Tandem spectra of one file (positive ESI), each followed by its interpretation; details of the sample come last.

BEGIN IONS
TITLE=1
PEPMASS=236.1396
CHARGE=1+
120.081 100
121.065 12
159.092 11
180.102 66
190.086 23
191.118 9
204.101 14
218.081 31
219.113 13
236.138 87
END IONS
C12H18N3O2+; most likely C12H17N3O2 as [M+H]+. No structure assigned. Likely class: Carboxylic acids and derivatives. Retention time: 4.2 min.
Fragment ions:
- 236.138: C12H18N3O2+ precursor
- 219.113: C12H15N2O2+ (NH3 lost)
- 191.118: C11H15N2O+ (CH3NO lost)
- 190.086: C11H12NO2+ (CH6N2 lost)
- 180.102: C10H14NO2+ (C2H4N2 lost)
- 159.092: C10H11N2+ (C2H7NO2 lost)
- 121.065: C8H9O+ (C4H9N3O lost)
- 120.081: C8H10N+ (C4H8N2O2 lost)

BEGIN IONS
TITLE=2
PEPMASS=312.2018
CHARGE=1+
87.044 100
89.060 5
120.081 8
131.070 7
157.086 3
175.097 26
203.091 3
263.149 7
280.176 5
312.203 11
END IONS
C13H30NO7+; most likely C13H26O7 as [M+NH4]+. No structure assigned. Retention time: 4.0 min.
Fragment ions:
- 312.203: C13H30NO7+ precursor
- 280.176: C12H26NO6+ (CH4O lost)
- 263.149: C12H23O6+ (CH7NO lost)
- 131.070: C6H11O3+ (C7H19NO4 lost)
- 89.060: C4H9O2+
- 87.044: C4H7O2+

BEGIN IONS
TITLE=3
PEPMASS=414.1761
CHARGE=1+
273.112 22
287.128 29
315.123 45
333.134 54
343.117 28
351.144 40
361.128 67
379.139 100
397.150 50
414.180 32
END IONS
C19H28NO9+; most likely C19H24O9 as [M+NH4]+. No structure assigned. Retention time: 4.2 min.
Fragment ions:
- 414.180: C19H28NO9+ precursor
- 397.150: C19H25O9+ (NH3 lost)
- 379.139: C19H23O8+ (H2O + NH3 lost)
- 361.128: C19H21O7+ (2 H2O + NH3 lost)
- 351.144: C18H23O7+ (CH5NO2 lost)
- 343.117: C19H19O6+ (H9NO3 lost)
- 333.134: C18H21O6+ (CH7NO3 lost)
- 315.123: C18H19O5+ (CH9NO4 lost)
- 287.128: C17H19O4+ (C2H9NO5 lost)
- 273.112: C16H17O4+ (C3H11NO5 lost)

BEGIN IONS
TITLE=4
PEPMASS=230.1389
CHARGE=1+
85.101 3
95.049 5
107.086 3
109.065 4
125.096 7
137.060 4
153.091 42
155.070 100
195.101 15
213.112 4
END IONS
The ion is C11H20NO4+. Retention time: 4.0 min.
Fragment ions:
- 195.101: C11H15O3+ (H2O + NH3 lost)
- 155.070: C8H11O3+ (C3H9NO lost)
- 153.091: C9H13O2+ (C2H7NO2 lost)
- 125.096: C8H13O+ (C3H7NO3 lost)
- 95.049: C6H7O+ (C5H13NO3 lost)

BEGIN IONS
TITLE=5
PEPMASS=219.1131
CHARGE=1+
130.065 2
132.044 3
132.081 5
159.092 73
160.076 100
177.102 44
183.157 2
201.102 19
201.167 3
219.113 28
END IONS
C12H15N2O2+; most likely C12H14N2O2 as [M+H]+. No structure assigned. Retention time: 4.0 min.
Fragment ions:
- 219.113: C12H15N2O2+ precursor
- 201.102: C12H13N2O+ (H2O lost)
- 177.102: C10H13N2O+ (C2H2O lost)
- 160.076: C10H10NO+ (C2H5NO lost)
- 159.092: C10H11N2+ (C2H4O2 lost)
- 132.081: C9H10N+ (C3H5NO2 lost)
Candidates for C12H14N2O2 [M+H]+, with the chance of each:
- N-Acetylserotonin, CC(=O)NCCc1c[nH]c2ccc(O)cc12 0.11
- 3a-acetoxyl-1,2,3,3a,8,8a-hexahydropyrrolo-[2,3-b]indol, CC(=O)OC12CCNC1Nc1ccccc12 0.03
- none of these 0.86

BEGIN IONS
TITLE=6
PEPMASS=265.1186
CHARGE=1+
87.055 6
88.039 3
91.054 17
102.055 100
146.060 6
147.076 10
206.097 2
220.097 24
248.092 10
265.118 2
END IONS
Level 3: related to the [M+H]+ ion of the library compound, NC(CC(=O)NC(=O)Cc1ccccc1)C(=O)O, with +CH2 (+14.0157 Da). (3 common, 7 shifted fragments) So [M+H]+ of C13H16N2O4. Treat the relationship as a lead only. Retention time: 4.1 min.
Fragment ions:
- 265.118: C13H17N2O4+ precursor
- 248.092: C13H14NO4+ (NH3 lost)
- 220.097: C12H14NO3+ (CH3NO lost)
- 147.076: C5H11N2O3+ (C8H6O lost)
- 146.060: C9H8NO+ (C4H9NO3 lost)
- 102.055: C4H8NO2+ (C9H9NO2 lost)
- 91.054: C7H7+ (C6H10N2O4 lost)
- 88.039: C3H6NO2+ (C10H11NO2 lost)
- 87.055: C3H7N2O+ (C10H10O3 lost)

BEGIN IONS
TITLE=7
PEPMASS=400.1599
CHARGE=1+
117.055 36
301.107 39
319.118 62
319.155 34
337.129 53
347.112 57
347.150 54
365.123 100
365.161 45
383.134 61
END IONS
C18H26NO9+; most likely C18H22O9 as [M+NH4]+. No structure assigned. Retention time: 4.1 min.
Fragment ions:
- 383.134: C18H23O9+ (NH3 lost)
- 365.123: C18H21O8+ (H2O + NH3 lost)
- 347.112: C18H19O7+ (2 H2O + NH3 lost)
- 337.129: C17H21O7+ (CH5NO2 lost)
- 319.118: C17H19O6+ (CH7NO3 lost)
- 301.107: C17H17O5+ (CH9NO4 lost)
- 117.055: C5H9O3+

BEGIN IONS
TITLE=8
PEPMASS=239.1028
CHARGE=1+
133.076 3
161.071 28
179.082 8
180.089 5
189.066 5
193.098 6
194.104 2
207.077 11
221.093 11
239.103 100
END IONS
C11H15N2O4+; most likely C11H14N2O4 as [M+H]+. No structure assigned. Retention time: 4.3 min.
Fragment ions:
- 239.103: C11H15N2O4+ precursor
- 207.077: C10H11N2O3+ (CH4O lost)
- 193.098: C10H13N2O2+ (CH2O2 lost)
- 189.066: C10H9N2O2+ (CH6O2 lost)
- 180.089: C9H12N2O2+•
- 179.082: C9H11N2O2+ (C2H4O2 lost)
- 161.071: C9H9N2O+ (C2H6O3 lost)
- 133.076: C8H9N2+ (C3H6O4 lost)
Candidates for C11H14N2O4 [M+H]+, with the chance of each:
- 3-[5-(3-methoxy-3-oxopropyl)pyrazin-2-yl]propanoic acid, COC(=O)CCc1cnc(CCC(=O)O)cn1 0.17
- none of these 0.83

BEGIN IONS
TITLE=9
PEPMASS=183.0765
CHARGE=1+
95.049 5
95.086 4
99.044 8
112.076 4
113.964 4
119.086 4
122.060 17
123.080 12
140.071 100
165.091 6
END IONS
C8H11N2O3+; most likely C8H10N2O3 as [M+H]+. No structure assigned. Retention time: 4.3 min.
Fragment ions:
- 140.071: C7H10NO2+ (HNCO lost)
- 122.060: C7H8NO+ (CH3NO2 lost)
- 99.044: C5H7O2+ (C3H4N2O lost)
- 95.049: C6H7O+ (C2H4N2O2 lost)

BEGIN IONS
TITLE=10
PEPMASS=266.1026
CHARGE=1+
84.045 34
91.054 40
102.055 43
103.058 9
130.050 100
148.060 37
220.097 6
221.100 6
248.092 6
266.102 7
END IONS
[M+H]+, C13H15NO5, C(=O)(O)C(CCC(=O)O)NC(=O)Cc1ccccc1, N-Phenylacetylglutamic acid [level 2]. Retention time: 4.1 min.
Fragment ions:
- 266.102: C13H16NO5+ precursor
- 220.097: C12H14NO3+ (CH2O2 lost)
- 148.060: C5H10NO4+ (piece *NC(CCC(=O)O)C(=O)O)
- 130.050: C5H8NO3+ (C8H8O2 lost)
- 102.055: C4H8NO2+ (C9H8O3 lost)
- 91.054: C7H7+ benzyl/tropylium
- 84.045: C4H6NO+ (C9H10O4 lost)

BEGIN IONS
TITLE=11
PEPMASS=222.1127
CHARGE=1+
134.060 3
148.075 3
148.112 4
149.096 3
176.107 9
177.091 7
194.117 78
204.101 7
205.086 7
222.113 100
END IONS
The ion is C12H16NO3+. Retention time: 4.2 min.
Fragment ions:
- 222.113: C12H16NO3+ precursor
- 205.086: C12H13O3+ (NH3 lost)
- 204.101: C12H14NO2+ (H2O lost)
- 194.117: C11H16NO2+ (CO lost)
- 177.091: C11H13O2+ (CH3NO lost)
- 176.107: C11H14NO+ (CH2O2 lost)
- 148.112: C10H14N+ (C2H2O3 lost)
- 148.075: C9H10NO+ (C3H6O2 lost)

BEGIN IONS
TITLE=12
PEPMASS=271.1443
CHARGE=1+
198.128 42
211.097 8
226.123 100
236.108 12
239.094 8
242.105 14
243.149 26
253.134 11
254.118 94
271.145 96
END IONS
C16H19N2O2+; most likely C16H18N2O2 as [M+H]+. No structure assigned. Retention time: 4.0 min.
Fragment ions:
- 271.145: C16H19N2O2+ precursor
- 254.118: C16H16NO2+ (NH3 lost)
- 253.134: C16H17N2O+ (H2O lost)
- 243.149: C15H19N2O+ (CO lost)
- 242.105: C14H14N2O2+•
- 226.123: C15H16NO+ (CH3NO lost)
- 198.128: C14H16N+ (C2H3NO2 lost)

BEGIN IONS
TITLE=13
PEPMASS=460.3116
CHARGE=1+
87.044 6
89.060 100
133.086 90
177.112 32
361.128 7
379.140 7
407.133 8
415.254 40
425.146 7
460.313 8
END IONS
C20H46NO10+; most likely C20H42O10 as [M+NH4]+. No structure assigned. Likely class: Organooxygen compounds. Retention time: 3.9 min.
Fragment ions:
- 460.313: C20H46NO10+ precursor
- 415.254: C18H39O10+ (C2H7N lost)
- 177.112: C8H17O4+
- 133.086: C6H13O3+
- 89.060: C4H9O2+
- 87.044: C4H7O2+

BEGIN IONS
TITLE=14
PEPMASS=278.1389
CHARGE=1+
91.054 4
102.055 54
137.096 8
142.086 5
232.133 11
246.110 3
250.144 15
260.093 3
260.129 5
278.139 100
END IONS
The ion is C15H20NO4+. Retention time: 4.0 min.
Fragment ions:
- 278.139: C15H20NO4+ precursor
- 250.144: C14H20NO3+ (CO lost)
- 232.133: C14H18NO2+ (CH2O2 lost)
- 142.086: C7H12NO2+ (C8H8O2 lost)
- 137.096: C9H13O+ (C6H7NO3 lost)
- 102.055: C4H8NO2+ (C11H12O2 lost)
- 91.054: C7H7+ (C8H13NO4 lost)

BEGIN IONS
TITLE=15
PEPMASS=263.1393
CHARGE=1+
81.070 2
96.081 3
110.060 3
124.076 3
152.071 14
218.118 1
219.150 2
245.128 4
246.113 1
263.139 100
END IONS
The ion is C14H19N2O3+. Another ion of the same compound would help confirm this. Retention time: 4.2 min.
Fragment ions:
- 263.139: C14H19N2O3+ precursor
- 246.113: C14H16NO3+ (NH3 lost)
- 245.128: C14H17N2O2+ (H2O lost)
- 219.150: C13H19N2O+ (CO2 lost)
- 218.118: C13H16NO2+ (CH3NO lost)
- 152.071: C8H10NO2+ (C6H9NO lost)
- 124.076: C7H10NO+ (C7H9NO2 lost)
- 110.060: C6H8NO+ (C8H11NO2 lost)
- 96.081: C6H10N+ (C8H9NO3 lost)
- 81.070: C6H9+ (C8H10N2O3 lost)

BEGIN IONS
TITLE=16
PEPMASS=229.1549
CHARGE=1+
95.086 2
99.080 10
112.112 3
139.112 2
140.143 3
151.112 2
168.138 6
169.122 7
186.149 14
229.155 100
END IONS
C11H21N2O3+; most likely C11H20N2O3 as [M+H]+. No structure assigned. Retention time: 4.0 min.
Fragment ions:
- 229.155: C11H21N2O3+ precursor
- 186.149: C10H20NO2+ (HNCO lost)
- 169.122: C10H17O2+ (CH4N2O lost)
- 168.138: C10H18NO+ (CH3NO2 lost)
- 151.112: C10H15O+ (CH6N2O2 lost)
- 140.143: C9H18N+ (C2H3NO3 lost)
- 139.112: C9H15O+ (C2H6N2O2 lost)
- 112.112: C7H14N+ (C4H7NO3 lost)
- 99.080: C6H11O+ (C5H10N2O2 lost)
- 95.086: C7H11+ (C4H10N2O3 lost)

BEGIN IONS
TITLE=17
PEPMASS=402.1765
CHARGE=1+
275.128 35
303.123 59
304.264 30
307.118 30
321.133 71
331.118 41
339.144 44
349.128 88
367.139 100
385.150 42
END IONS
C18H28NO9+; most likely C18H24O9 as [M+NH4]+. No structure assigned. Retention time: 4.2 min.
Fragment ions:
- 385.150: C18H25O9+ (NH3 lost)
- 367.139: C18H23O8+ (H2O + NH3 lost)
- 349.128: C18H21O7+ (2 H2O + NH3 lost)
- 339.144: C17H23O7+ (CH5NO2 lost)
- 331.118: C18H19O6+ (H9NO3 lost)
- 321.133: C17H21O6+ (CH7NO3 lost)
- 307.118: C16H19O6+ (C2H9NO3 lost)
- 303.123: C17H19O5+ (CH9NO4 lost)
- 275.128: C16H19O4+ (C2H9NO5 lost)

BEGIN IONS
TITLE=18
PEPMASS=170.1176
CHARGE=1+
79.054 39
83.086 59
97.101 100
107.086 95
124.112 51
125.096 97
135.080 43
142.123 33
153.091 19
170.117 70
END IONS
The ion is C9H16NO2+. Retention time: 4.1 min.
Fragment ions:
- 170.117: C9H16NO2+ precursor
- 153.091: C9H13O2+ (NH3 lost)
- 142.123: C8H16NO+ (CO lost)
- 135.080: C9H11O+ (H2O + NH3 lost)
- 125.096: C8H13O+ (CH3NO lost)
- 124.112: C8H14N+ (CH2O2 lost)
- 107.086: C8H11+ (CH5NO2 lost)
- 97.101: C7H13+ (C2H3NO2 lost)
- 83.086: C6H11+ (C3H5NO2 lost)
- 79.054: C6H7+ (C3H9NO2 lost)

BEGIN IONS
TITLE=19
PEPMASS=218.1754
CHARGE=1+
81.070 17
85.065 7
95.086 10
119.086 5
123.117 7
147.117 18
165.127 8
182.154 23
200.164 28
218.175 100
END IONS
The ion is C11H24NO3+. Retention time: 4.0 min.
Fragment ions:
- 218.175: C11H24NO3+ precursor
- 200.164: C11H22NO2+ (H2O lost)
- 182.154: C11H20NO+ (2 H2O lost)
- 165.127: C11H17O+ (2 H2O + NH3 lost)
- 147.117: C11H15+ (H9NO3 lost)
- 123.117: C9H15+ (C2H9NO3 lost)
- 119.086: C9H11+ (C2H13NO3 lost)
- 95.086: C7H11+ (C4H13NO3 lost)
- 85.065: C5H9O+ (C6H15NO2 lost)
- 81.070: C6H9+ (C5H15NO3 lost)

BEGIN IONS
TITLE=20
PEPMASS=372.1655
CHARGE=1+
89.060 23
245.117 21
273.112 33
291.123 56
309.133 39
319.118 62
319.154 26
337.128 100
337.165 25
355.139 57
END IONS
C17H26NO8+; most likely C17H22O8 as [M+NH4]+. No structure assigned. Retention time: 4.2 min.
Fragment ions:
- 355.139: C17H23O8+ (NH3 lost)
- 337.128: C17H21O7+ (H2O + NH3 lost)
- 319.118: C17H19O6+ (2 H2O + NH3 lost)
- 309.133: C16H21O6+ (CH5NO2 lost)
- 291.123: C16H19O5+ (CH7NO3 lost)
- 273.112: C16H17O4+ (CH9NO4 lost)
- 245.117: C15H17O3+ (C2H9NO5 lost)
- 89.060: C4H9O2+

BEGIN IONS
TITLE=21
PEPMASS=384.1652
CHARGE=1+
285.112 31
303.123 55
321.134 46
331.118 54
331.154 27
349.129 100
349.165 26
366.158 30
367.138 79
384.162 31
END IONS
The ion is C18H26NO8+. Retention time: 4.0 min.
Fragment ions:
- 384.162: C18H26NO8+ precursor
- 367.138: C18H23O8+ (NH3 lost)
- 349.129: C18H21O7+ (H2O + NH3 lost)
- 331.118: C18H19O6+ (2 H2O + NH3 lost)
- 321.134: C17H21O6+ (CH5NO2 lost)
- 303.123: C17H19O5+ (CH7NO3 lost)
- 285.112: C17H17O4+ (CH9NO4 lost)

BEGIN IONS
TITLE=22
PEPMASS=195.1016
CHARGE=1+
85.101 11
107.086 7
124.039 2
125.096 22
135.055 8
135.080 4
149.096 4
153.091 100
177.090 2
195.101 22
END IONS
The ion is C11H15O3+. Retention time: 4.0 min.
Fragment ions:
- 195.101: C11H15O3+ precursor
- 153.091: C9H13O2+ (C2H2O lost)
- 125.096: C8H13O+ (C3H2O2 lost)
- 107.086: C8H11+ (C3H4O3 lost)

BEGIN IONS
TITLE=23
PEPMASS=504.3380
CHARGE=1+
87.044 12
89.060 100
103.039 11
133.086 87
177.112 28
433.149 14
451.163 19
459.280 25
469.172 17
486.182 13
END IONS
C22H50NO11+; most likely C22H46O11 as [M+NH4]+. No structure assigned. Retention time: 4.1 min.
Fragment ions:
- 459.280: C20H43O11+ (C2H7N lost)
- 177.112: C8H17O4+
- 133.086: C6H13O3+
- 103.039: C4H7O3+
- 89.060: C4H9O2+
- 87.044: C4H7O2+

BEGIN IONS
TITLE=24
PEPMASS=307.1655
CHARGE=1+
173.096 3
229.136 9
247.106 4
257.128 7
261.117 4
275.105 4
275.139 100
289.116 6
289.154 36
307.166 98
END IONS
C16H23N2O4+; most likely C16H22N2O4 as [M+H]+. No structure assigned. Retention time: 4.2 min.
Fragment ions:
- 307.166: C16H23N2O4+ precursor
- 289.154: C16H21N2O3+ (H2O lost)
- 275.139: C15H19N2O3+ (CH4O lost)
- 257.128: C15H17N2O2+ (CH6O2 lost)

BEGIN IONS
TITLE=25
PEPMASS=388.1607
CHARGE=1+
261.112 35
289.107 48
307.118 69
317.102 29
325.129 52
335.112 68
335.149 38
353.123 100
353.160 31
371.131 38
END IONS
The ion is C17H26NO9+. Retention time: 3.9 min.
Fragment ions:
- 353.123: C17H21O8+ (H2O + NH3 lost)
- 335.112: C17H19O7+ (2 H2O + NH3 lost)
- 325.129: C16H21O7+ (CH5NO2 lost)
- 317.102: C17H17O6+ (H9NO3 lost)
- 307.118: C16H19O6+ (CH7NO3 lost)
- 289.107: C16H17O5+ (CH9NO4 lost)
- 261.112: C15H17O4+ (C2H9NO5 lost)

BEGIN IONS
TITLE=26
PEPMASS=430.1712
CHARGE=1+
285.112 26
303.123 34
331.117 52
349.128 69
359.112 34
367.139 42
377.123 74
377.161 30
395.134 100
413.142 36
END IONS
The ion is C19H28NO10+. Retention time: 4.1 min.
Fragment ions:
- 395.134: C19H23O9+ (H2O + NH3 lost)
- 377.123: C19H21O8+ (2 H2O + NH3 lost)
- 367.139: C18H23O8+ (CH5NO2 lost)
- 359.112: C19H19O7+ (H9NO3 lost)
- 349.128: C18H21O7+ (CH7NO3 lost)
- 331.117: C18H19O6+ (CH9NO4 lost)
- 303.123: C17H19O5+ (C2H9NO5 lost)
- 285.112: C17H17O4+ (C2H11NO6 lost)

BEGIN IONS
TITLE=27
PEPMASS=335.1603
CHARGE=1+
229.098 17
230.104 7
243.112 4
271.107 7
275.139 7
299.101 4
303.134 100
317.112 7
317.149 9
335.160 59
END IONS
The ion is C17H23N2O5+. Retention time: 3.9 min.
Fragment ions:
- 335.160: C17H23N2O5+ precursor
- 317.149: C17H21N2O4+ (H2O lost)
- 303.134: C16H19N2O4+ (CH4O lost)
- 275.139: C15H19N2O3+ (C2H4O2 lost)
- 271.107: C15H15N2O3+ (C2H8O2 lost)
- 243.112: C14H15N2O2+ (C3H8O3 lost)

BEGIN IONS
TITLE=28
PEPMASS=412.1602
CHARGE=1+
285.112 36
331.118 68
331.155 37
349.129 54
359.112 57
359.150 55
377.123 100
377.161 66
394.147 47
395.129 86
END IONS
The ion is C19H26NO9+. Retention time: 4.2 min.
Fragment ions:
- 377.123: C19H21O8+ (H2O + NH3 lost)
- 359.112: C19H19O7+ (2 H2O + NH3 lost)
- 349.129: C18H21O7+ (CH5NO2 lost)
- 331.118: C18H19O6+ (CH7NO3 lost)
- 285.112: C17H17O4+ (C2H9NO5 lost)

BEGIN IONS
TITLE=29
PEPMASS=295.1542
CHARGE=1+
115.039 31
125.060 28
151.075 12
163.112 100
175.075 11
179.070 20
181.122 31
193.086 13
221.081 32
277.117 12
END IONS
C16H23O5+; most likely C16H22O5 as [M+H]+. No structure assigned. Retention time: 4.0 min.
Fragment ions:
- 221.081: C12H13O4+ (C4H10O lost)
- 193.086: C11H13O3+ (C5H10O2 lost)
- 181.122: C11H17O2+ (C5H6O3 lost)
- 179.070: C10H11O3+ (C6H12O2 lost)
- 175.075: C11H11O2+ (C5H12O3 lost)
- 163.112: C11H15O+ (C5H8O4 lost)
- 151.075: C9H11O2+ (C7H12O3 lost)
- 125.060: C7H9O2+ (C9H14O3 lost)
- 115.039: C5H7O3+ (C11H16O2 lost)

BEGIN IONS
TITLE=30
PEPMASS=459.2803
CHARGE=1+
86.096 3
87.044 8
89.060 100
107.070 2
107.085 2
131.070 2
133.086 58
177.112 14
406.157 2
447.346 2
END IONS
The ion is C20H43O11+. Possibly formed in the source. Retention time: 4.1 min.
Fragment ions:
- 177.112: C8H17O4+
- 133.086: C6H13O3+
- 89.060: C4H9O2+
- 87.044: C4H7O2+

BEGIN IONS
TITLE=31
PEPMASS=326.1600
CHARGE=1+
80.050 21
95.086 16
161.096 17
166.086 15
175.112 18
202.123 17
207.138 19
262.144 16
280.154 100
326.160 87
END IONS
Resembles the [M+H]+ spectrum of 3-Pyrrolidineacetic acid, 2-carboxy-4-[(1Z,3E,5R)-5-carboxy-1-methyl-1,3-hexadien-1-yl]-, (2S,3S,4S)- (CC(=CC=CC(C)C(=O)O)C1CNC(C(=O)O)C1CC(=O)O, m/z 312.1442); the precursor differs by +CH2. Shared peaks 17, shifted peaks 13. That gives C16H23NO6 ([M+H]+). Probably one more CH2 (methylated form or homolog); the site is not known. The scaffold is a hypothesis. Retention time: 4.2 min.
Fragment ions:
- 326.160: C16H24NO6+ precursor
- 280.154: C15H22NO4+ (CH2O2 lost)
- 262.144: C15H20NO3+ (CH2O2 + H2O lost)
- 207.138: C13H19O2+ (C3H5NO4 lost)
- 202.123: C13H16NO+ (C3H8O5 lost)
- 175.112: C12H15O+ (C4H9NO5 lost)
- 166.086: C9H12NO2+ (C7H12O4 lost)
- 161.096: C11H13O+ (C5H11NO5 lost)
- 95.086: C7H11+
- 80.050: C5H6N+

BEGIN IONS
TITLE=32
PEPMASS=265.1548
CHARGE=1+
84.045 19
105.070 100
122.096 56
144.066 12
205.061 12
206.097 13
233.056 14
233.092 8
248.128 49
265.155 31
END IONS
The ion is C14H21N2O3+. Retention time: 4.2 min.
Fragment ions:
- 265.155: C14H21N2O3+ precursor
- 248.128: C14H18NO3+ (NH3 lost)
- 144.066: C6H10NO3+ (C8H11N lost)
- 122.096: C8H12N+ (C6H9NO3 lost)
- 105.070: C8H9+ (C6H12N2O3 lost)
- 84.045: C4H6NO+ (C10H15NO2 lost)

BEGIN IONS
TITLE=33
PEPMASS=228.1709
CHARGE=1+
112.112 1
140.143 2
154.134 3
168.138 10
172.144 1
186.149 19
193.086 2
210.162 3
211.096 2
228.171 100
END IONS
Best ion formula, uncertain: C11H22N3O2+. Retention time: 4.0 min.
Fragment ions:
- 228.171: C11H22N3O2+ precursor
- 186.149: C10H20NO2+ (CH2N2 lost)
- 172.144: C8H18N3O+ (C3H4O lost)
- 168.138: C10H18NO+ (CH4N2O lost)
- 154.134: C8H16N3+ (C3H6O2 lost)
- 140.143: C9H18N+ (C2H4N2O2 lost)
- 112.112: C7H14N+ (C4H8N2O2 lost)

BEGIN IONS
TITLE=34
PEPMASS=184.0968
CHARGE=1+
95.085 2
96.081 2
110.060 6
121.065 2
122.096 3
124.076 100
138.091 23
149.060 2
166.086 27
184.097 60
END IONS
The ion is C9H14NO3+. Retention time: 4.1 min.
Fragment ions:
- 184.097: C9H14NO3+ precursor
- 166.086: C9H12NO2+ (H2O lost)
- 138.091: C8H12NO+ (CH2O2 lost)
- 124.076: C7H10NO+ (C2H4O2 lost)
- 110.060: C6H8NO+ (C3H6O2 lost)

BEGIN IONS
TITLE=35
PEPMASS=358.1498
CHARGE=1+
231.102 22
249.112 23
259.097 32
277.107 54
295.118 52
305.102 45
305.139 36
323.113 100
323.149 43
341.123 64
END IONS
The ion is C16H24NO8+. Retention time: 4.1 min.
Fragment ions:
- 341.123: C16H21O8+ (NH3 lost)
- 323.113: C16H19O7+ (H2O + NH3 lost)
- 305.102: C16H17O6+ (2 H2O + NH3 lost)
- 295.118: C15H19O6+ (CH5NO2 lost)
- 277.107: C15H17O5+ (CH7NO3 lost)
- 259.097: C15H15O4+ (CH9NO4 lost)
- 249.112: C14H17O4+ (C2H7NO4 lost)
- 231.102: C14H15O3+ (C2H9NO5 lost)

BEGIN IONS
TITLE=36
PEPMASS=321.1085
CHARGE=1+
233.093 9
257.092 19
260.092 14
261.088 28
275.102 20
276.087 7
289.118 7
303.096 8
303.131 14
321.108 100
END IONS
The ion is C15H17N2O6+. Retention time: 4.2 min.
Fragment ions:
- 321.108: C15H17N2O6+ precursor
- 276.087: C14H14NO5+ (CH3NO lost)
- 275.102: C14H15N2O4+ (CH2O2 lost)
- 261.088: C13H13N2O4+ (C2H4O2 lost)
- 260.092: C14H14NO4+ (CH3NO2 lost)
- 257.092: C14H13N2O3+ (CH2O2 + H2O lost)

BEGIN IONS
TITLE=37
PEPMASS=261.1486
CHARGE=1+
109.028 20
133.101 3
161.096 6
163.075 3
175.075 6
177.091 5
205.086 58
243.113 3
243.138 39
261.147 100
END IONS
The ion is C16H21O3+. Retention time: 4.0 min.
Fragment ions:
- 261.147: C16H21O3+ precursor
- 243.138: C16H19O2+ (H2O lost)
- 205.086: C12H13O3+ (C4H8 lost)
- 177.091: C11H13O2+ (C5H8O lost)
- 175.075: C11H11O2+ (C5H10O lost)
- 163.075: C10H11O2+ (C6H10O lost)
- 161.096: C11H13O+ (C5H8O2 lost)
- 133.101: C10H13+ (C6H8O3 lost)
- 109.028: C6H5O2+ (C10H16O lost)

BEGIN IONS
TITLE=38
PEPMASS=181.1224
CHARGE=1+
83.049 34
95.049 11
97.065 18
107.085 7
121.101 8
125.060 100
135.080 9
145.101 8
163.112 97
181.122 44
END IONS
C11H17O2+; most likely C11H16O2 as [M+H]+. No structure assigned. Retention time: 4.2 min.
Fragment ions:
- 181.122: C11H17O2+ precursor
- 163.112: C11H15O+ (H2O lost)
- 145.101: C11H13+ (2 H2O lost)
- 135.080: C9H11O+ (C2H6O lost)
- 125.060: C7H9O2+ (C4H8 lost)
- 121.101: C9H13+ (C2H4O2 lost)
- 107.085: C8H11+ (C3H6O2 lost)
- 97.065: C6H9O+ (C5H8O lost)
- 95.049: C6H7O+ (C5H10O lost)
- 83.049: C5H7O+ (C6H10O lost)
Candidates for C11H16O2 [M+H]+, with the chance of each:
- 3-methyl-1-(7-oxabicyclo[2.2.1]heptan-2-yl)but-2-en-1-one, CC(C)=CC(=O)C1CC2CCC1O2 0.10
- 2,2-dimethyl-5,6,7,8-tetrahydro-3H-chromen-4-one, CC1(C)CC(=O)C2=C(CCCC2)O1 0.06
- CC(C)=CC(=O)CC1CCCC1=O (in silico) 0.03
- none of these 0.81

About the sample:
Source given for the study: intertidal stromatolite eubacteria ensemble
MS platform: Q Exactive
Sample: site: S9; material: pool water (dissolved organic matter); method: C18 reverse phase, positive ESI, Q Exactive; setting: marine water
Dataset: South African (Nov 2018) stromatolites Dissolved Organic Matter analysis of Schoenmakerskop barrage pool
